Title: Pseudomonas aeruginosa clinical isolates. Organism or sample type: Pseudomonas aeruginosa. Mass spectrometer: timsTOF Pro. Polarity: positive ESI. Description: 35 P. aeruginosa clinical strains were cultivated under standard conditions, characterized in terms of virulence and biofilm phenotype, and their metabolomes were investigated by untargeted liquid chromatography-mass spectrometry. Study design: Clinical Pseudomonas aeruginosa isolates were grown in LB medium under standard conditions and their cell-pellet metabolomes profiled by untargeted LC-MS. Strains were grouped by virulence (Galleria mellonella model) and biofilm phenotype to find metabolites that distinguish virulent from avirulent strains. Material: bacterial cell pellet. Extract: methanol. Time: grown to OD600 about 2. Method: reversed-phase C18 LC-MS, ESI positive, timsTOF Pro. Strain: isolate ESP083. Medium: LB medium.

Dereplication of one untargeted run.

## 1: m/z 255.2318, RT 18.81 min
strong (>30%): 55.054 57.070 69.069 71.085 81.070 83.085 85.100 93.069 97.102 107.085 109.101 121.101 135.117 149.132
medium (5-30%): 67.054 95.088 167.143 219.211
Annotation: Composition C16H31O2+; not identified further. Estimated probability 1.00.
Peak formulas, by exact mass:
55.054 C4H7+
57.070 C4H9+
67.054 C5H7+
69.069 C5H9+
71.085 C5H11+
81.070 C6H9+
83.085 C6H11+
93.069 C7H9+
97.102 C7H13+
107.085 C8H11+
109.101 C8H13+
121.101 C9H13+
135.117 C10H15+
167.143 C11H19O+
219.211 C16H27+

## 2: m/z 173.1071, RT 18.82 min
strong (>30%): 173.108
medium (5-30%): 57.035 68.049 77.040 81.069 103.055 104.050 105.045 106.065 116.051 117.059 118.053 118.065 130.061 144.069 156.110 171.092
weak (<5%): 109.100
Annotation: Composition C11H13N2+; not identified further. Estimated probability 0.99.
Peak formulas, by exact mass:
68.049 C4H6N+
81.069 C6H9+
103.055 C8H7+
104.050 C7H6N+
105.045 C6H5N2+
106.065 C7H8N+
118.053 C7H6N2+•
118.065 C8H8N+
144.069 C9H8N2+•
173.108 C11H13N2+ (precursor)

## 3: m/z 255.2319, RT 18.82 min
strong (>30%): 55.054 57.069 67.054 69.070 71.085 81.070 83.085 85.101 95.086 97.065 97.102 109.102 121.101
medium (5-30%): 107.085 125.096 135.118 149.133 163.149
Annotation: Composition C16H31O2+; not identified further. Estimated probability 1.00.
Peak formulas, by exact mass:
55.054 C4H7+
57.069 C4H9+
67.054 C5H7+
69.070 C5H9+
71.085 C5H11+
81.070 C6H9+
83.085 C6H11+
85.101 C6H13+
95.086 C7H11+
97.065 C6H9O+
97.102 C7H13+
107.085 C8H11+
121.101 C9H13+
125.096 C8H13O+

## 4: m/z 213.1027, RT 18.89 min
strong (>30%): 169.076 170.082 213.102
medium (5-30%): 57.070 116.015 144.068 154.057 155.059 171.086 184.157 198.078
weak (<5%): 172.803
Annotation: Putatively Harmine (C13H12N2O, [M+H]+): COc1ccc2c(c1)[nH]c1c(C)nccc12.
Peak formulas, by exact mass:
144.068 C9H8N2+•
169.076 C11H9N2+
198.078 C12H10N2O+•
213.102 C13H13N2O+ (precursor)

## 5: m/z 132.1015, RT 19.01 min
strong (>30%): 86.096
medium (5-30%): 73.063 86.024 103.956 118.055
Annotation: Ion C6H14NO2+, likely [M+H]+ of C6H13NO2; structure open. Estimated probability 0.93.
Peak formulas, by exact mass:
86.096 C5H12N+
Candidates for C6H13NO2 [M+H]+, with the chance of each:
Leucine, CC(C)CC(N)C(=O)O, p=36%
Isoleucine, CCC(C)C(N)C(=O)O, p=4%
other, p=60%

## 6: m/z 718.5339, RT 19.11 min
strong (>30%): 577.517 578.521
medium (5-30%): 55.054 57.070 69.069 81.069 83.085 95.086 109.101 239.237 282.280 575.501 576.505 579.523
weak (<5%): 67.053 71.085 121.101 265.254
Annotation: Composition C39H77NO8P+; not identified further. Class: Glycerophospholipids. Estimated probability 1.00.
Peak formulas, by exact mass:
55.054 C4H7+
57.070 C4H9+
67.053 C5H7+
69.069 C5H9+
81.069 C6H9+
83.085 C6H11+
95.086 C7H11+
109.101 C8H13+
239.237 C16H31O+
282.280 C18H36NO+
577.517 C37H69O4+

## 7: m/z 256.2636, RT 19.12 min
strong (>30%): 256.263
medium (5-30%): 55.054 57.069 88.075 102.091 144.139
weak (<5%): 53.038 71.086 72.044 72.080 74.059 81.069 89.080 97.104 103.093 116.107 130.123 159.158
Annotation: Ion C16H34NO+, likely [M+H]+ of C16H33NO; structure open. Estimated probability 0.90.
Peak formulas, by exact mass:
53.038 C4H5+
55.054 C4H7+
57.069 C4H9+
71.086 C5H11+
72.044 C3H6NO+
72.080 C4H10N+
74.059 C3H8NO+
88.075 C4H10NO+
102.091 C5H12NO+
116.107 C6H14NO+
130.123 C7H16NO+
144.139 C8H18NO+
256.263 C16H34NO+ (precursor)
Candidates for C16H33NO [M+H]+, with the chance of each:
Palmitamide, CCCCCCCCCCCCCCCC(N)=O, p=9%
amylamine-C11:0, CCCCCCCCCCC(=O)NCCCCC, p=6%
other, p=85%

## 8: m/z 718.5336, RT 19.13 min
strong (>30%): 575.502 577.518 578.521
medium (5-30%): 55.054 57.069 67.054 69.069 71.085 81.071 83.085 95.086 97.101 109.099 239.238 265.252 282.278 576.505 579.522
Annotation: Composition C39H77NO8P+; not identified further. Class: Glycerophospholipids. Estimated probability 1.00.
Peak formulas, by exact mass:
55.054 C4H7+
57.069 C4H9+
67.054 C5H7+
69.069 C5H9+
71.085 C5H11+
83.085 C6H11+
95.086 C7H11+
97.101 C7H13+
265.252 C18H33O+
282.278 C18H36NO+
575.502 C37H67O4+
577.518 C37H69O4+

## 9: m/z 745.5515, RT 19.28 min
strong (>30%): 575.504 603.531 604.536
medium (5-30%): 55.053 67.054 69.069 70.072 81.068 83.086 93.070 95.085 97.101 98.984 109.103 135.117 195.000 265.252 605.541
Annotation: Best formula C40H77N2O8P as [M+H]+; not identified further.
Peak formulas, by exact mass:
55.053 C4H7+
67.054 C5H7+
69.069 C5H9+
83.086 C6H11+
93.070 C7H9+
95.085 C7H11+
97.101 C7H13+
98.984 H4O4P+
135.117 C10H15+
265.252 C18H33O+
575.504 C37H67O4+

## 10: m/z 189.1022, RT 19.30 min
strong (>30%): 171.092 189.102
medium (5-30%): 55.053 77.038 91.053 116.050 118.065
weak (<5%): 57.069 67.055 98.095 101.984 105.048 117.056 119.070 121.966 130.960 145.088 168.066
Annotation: Ion C11H13N2O+, likely [M+H]+ of C11H12N2O; structure open. Estimated probability 0.94.
Peak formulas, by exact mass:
55.053 C4H7+
57.069 C4H9+
67.055 C5H7+
77.038 C6H5+
116.050 C8H6N+
118.065 C8H8N+
171.092 C11H11N2+
189.102 C11H13N2O+ (precursor)

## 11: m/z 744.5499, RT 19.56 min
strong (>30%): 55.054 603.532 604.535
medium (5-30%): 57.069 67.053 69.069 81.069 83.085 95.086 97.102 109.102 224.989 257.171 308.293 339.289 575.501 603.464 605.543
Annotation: PE 36:2, C41H78NO8P, [M+H]+; phosphatidylethanolamine by its class-specific fragments.
Peak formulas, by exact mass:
55.054 C4H7+
57.069 C4H9+
67.053 C5H7+
69.069 C5H9+
81.069 C6H9+
83.085 C6H11+
95.086 C7H11+
97.102 C7H13+
109.102 C8H13+
339.289 C21H39O3+

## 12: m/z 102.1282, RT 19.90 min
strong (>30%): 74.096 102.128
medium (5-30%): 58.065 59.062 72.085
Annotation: Ion C6H16N+, likely [M+H]+ of C6H15N; structure open. Estimated probability 0.91.
Peak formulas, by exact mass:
58.065 C3H8N+
74.096 C4H12N+
102.128 C6H16N+ (precursor)
Candidates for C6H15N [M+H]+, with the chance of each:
Triethylamine, CCN(CC)CC, p=45%
other, p=55%

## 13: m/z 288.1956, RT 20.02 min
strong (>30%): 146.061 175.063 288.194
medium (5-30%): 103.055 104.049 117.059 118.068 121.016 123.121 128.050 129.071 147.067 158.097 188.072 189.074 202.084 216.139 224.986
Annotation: Composition C18H26NO2+; not identified further. Estimated probability 0.98.
Peak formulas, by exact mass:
104.049 C7H6N+
128.050 C9H6N+
146.061 C9H8NO+
158.097 C11H12N+
175.063 C10H9NO2+•
216.139 C14H18NO+
288.194 C18H26NO2+ (precursor)

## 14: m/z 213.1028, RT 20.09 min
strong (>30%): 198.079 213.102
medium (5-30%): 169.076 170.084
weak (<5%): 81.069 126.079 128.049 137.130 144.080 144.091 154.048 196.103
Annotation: [M+H]+, C13H12N2O, O(C)c1ccc2c(c1)[nH]c1c(C)nccc12, Harmine [level 2].
Peak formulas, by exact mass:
128.049 C9H6N+
144.080 C10H10N+
169.076 C11H9N2+
170.084 C11H10N2+•
198.079 C12H10N2O+•
213.102 C13H13N2O+ (precursor)

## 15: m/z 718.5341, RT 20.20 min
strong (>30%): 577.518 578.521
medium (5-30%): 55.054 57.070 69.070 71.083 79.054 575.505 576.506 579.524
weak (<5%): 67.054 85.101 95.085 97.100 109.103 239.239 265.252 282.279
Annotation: Composition C39H77NO8P+; not identified further. Class: Glycerophospholipids. Estimated probability 1.00.
Peak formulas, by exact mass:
55.054 C4H7+
57.070 C4H9+
67.054 C5H7+
69.070 C5H9+
79.054 C6H7+
85.101 C6H13+
97.100 C7H13+
282.279 C18H36NO+
575.505 C37H67O4+
577.518 C37H69O4+

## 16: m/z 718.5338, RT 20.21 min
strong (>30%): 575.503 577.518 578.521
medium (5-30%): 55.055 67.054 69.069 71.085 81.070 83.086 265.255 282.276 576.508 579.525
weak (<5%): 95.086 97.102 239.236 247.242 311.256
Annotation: Composition C39H77NO8P+; not identified further. Estimated probability 1.00.
Peak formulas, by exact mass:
55.055 C4H7+
67.054 C5H7+
69.069 C5H9+
71.085 C5H11+
81.070 C6H9+
83.086 C6H11+
95.086 C7H11+
575.503 C37H67O4+
577.518 C37H69O4+

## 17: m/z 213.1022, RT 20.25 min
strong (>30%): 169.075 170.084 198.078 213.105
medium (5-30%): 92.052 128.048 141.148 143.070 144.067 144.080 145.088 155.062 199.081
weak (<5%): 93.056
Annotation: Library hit: Harmine; C13H12N2O; [M+H]+; COc1ccc2c(c1)[nH]c1c(C)nccc12.
Peak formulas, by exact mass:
169.075 C11H9N2+
170.084 C11H10N2+•
198.078 C12H10N2O+•

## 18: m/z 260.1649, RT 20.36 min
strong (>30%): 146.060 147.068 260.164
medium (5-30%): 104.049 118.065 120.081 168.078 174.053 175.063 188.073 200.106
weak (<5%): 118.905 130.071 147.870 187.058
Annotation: Formula C16H21NO2, ion [M+H]+. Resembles 2-heptyl-3-hydroxy-4(1H)-Quinolone (CCCCCCCc1[nH]c2ccccc2c(=O)c1O) but not peak for peak; possibly an isomer. Compound class: Organoheterocyclic compounds / Quinolines and derivatives.
Peak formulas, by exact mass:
104.049 C7H6N+
118.065 C8H8N+
146.060 C9H8NO+
147.068 C9H9NO+•
175.063 C10H9NO2+•
260.164 C16H22NO2+ (precursor)

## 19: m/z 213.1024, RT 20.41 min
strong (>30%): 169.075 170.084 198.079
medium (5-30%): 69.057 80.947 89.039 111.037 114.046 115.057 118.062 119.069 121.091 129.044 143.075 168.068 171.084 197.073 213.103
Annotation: Ion C13H13N2O+, likely [M+H]+ of C13H12N2O; structure open. Estimated probability 0.93.
Peak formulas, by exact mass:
89.039 C7H5+
129.044 C8H5N2+
170.084 C11H10N2+•
198.079 C12H10N2O+•
213.103 C13H13N2O+ (precursor)
Candidates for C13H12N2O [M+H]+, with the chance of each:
Harmine, COc1ccc2c(c1)[nH]c1c(C)nccc12, p=39%
6-Methoxyharman, COc1ccc2[nH]c3c(C)nccc3c2c1, p=10%
other, p=51%

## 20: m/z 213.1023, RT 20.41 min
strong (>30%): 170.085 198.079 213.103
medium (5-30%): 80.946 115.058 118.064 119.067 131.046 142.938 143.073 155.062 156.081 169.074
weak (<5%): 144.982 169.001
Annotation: Ion C13H13N2O+, likely [M+H]+ of C13H12N2O; structure open. Estimated probability 0.94.
Peak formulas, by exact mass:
143.073 C10H9N+•
156.081 C11H10N+
170.085 C11H10N2+•
198.079 C12H10N2O+•
213.103 C13H13N2O+ (precursor)
Candidates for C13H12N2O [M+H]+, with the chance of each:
Harmine, COc1ccc2c(c1)[nH]c1c(C)nccc12, p=39%
6-Methoxyharman, COc1ccc2[nH]c3c(C)nccc3c2c1, p=12%
other, p=49%

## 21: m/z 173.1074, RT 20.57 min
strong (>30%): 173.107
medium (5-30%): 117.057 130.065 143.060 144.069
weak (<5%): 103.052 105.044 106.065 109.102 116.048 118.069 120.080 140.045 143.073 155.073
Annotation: Composition C11H13N2+; not identified further. Estimated probability 0.93.
Peak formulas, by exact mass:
105.044 C6H5N2+
106.065 C7H8N+
117.057 C8H7N+•
120.080 C8H10N+
130.065 C9H8N+
143.060 C9H7N2+
143.073 C10H9N+•
155.073 C11H9N+•
173.107 C11H13N2+ (precursor)

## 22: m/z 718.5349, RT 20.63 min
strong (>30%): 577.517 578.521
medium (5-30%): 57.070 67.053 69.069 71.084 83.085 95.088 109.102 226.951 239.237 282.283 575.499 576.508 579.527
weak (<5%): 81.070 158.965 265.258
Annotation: Lipid: PE 34:1 (C39H76NO8P, [M+H]+).
Peak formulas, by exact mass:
57.070 C4H9+
69.069 C5H9+
81.070 C6H9+
83.085 C6H11+
109.102 C8H13+
239.237 C16H31O+
577.517 C37H69O4+

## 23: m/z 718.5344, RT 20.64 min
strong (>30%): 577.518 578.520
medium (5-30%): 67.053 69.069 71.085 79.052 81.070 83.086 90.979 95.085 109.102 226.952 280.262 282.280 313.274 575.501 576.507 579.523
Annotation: phosphatidylethanolamine; PE 34:1; C39H76NO8P; [M+H]+. Only the total of carbons and double bonds is known.
Peak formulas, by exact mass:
67.053 C5H7+
69.069 C5H9+
71.085 C5H11+
81.070 C6H9+
83.086 C6H11+
95.085 C7H11+
109.102 C8H13+
282.280 C18H36NO+
313.274 C19H37O3+
577.518 C37H69O4+

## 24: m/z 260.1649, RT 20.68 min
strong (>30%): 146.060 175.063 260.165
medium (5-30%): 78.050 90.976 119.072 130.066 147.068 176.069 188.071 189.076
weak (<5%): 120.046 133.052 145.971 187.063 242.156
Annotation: C16H21NO2, [M+H]+: 2-heptyl-3-hydroxy-4(1H)-Quinolone or an isomer (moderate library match). CCCCCCCc1[nH]c2ccccc2c(=O)c1O. Compound class: Organoheterocyclic compounds > Quinolines and derivatives.
Peak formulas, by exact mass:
119.072 C8H9N+•
146.060 C9H8NO+
147.068 C9H9NO+•
175.063 C10H9NO2+•
188.071 C11H10NO2+
260.165 C16H22NO2+ (precursor)

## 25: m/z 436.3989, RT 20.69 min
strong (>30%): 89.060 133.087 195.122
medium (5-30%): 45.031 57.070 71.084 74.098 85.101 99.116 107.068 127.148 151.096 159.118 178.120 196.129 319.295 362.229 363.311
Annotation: Ion C24H54NO5+, likely [M+NH4]+ of C24H50O5; structure open. Class: Organooxygen compounds. Estimated probability 0.93.
Peak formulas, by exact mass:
57.070 C4H9+
85.101 C6H13+
99.116 C7H15+
127.148 C9H19+
151.096 C6H15O4+
195.122 C8H19O5+
363.311 C20H43O5+

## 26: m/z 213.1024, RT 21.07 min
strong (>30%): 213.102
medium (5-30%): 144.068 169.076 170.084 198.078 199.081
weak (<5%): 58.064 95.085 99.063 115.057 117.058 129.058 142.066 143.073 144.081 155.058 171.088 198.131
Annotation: [M+H]+ of Harmine (C13H12N2O); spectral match. c1(C)nccc2c1[nH]c1cc(OC)ccc12.
Peak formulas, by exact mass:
144.081 C10H10N+
169.076 C11H9N2+
170.084 C11H10N2+•
198.078 C12H10N2O+•
213.102 C13H13N2O+ (precursor)

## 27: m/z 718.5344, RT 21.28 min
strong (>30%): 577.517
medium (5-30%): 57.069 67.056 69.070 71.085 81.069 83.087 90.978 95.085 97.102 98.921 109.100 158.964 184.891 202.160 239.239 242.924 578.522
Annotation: Level 3: PE 34:1 | C39H76NO8P | [M+H]+.
Peak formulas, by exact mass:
57.069 C4H9+
69.070 C5H9+
71.085 C5H11+
81.069 C6H9+
95.085 C7H11+
97.102 C7H13+
202.160 C14H20N+

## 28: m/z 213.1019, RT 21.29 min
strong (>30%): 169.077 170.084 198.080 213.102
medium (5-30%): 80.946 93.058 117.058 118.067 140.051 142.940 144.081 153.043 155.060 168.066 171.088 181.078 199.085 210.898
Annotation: [M+H]+ of Harmine (C13H12N2O); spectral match. c1(OC)ccc2c(c1)[nH]c1c(C)nccc12. Class: Alkaloids and derivatives / Harmala alkaloids.
Peak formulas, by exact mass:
144.081 C10H10N+
155.060 C10H7N2+
169.077 C11H9N2+
170.084 C11H10N2+•
198.080 C12H10N2O+•
213.102 C13H13N2O+ (precursor)

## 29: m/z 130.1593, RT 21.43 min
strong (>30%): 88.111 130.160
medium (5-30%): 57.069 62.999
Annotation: Composition C8H20N+; not identified further. Class: Organonitrogen compounds. Estimated probability 1.00.
Peak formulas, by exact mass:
57.069 C4H9+
88.111 C5H14N+
130.160 C8H20N+ (precursor)
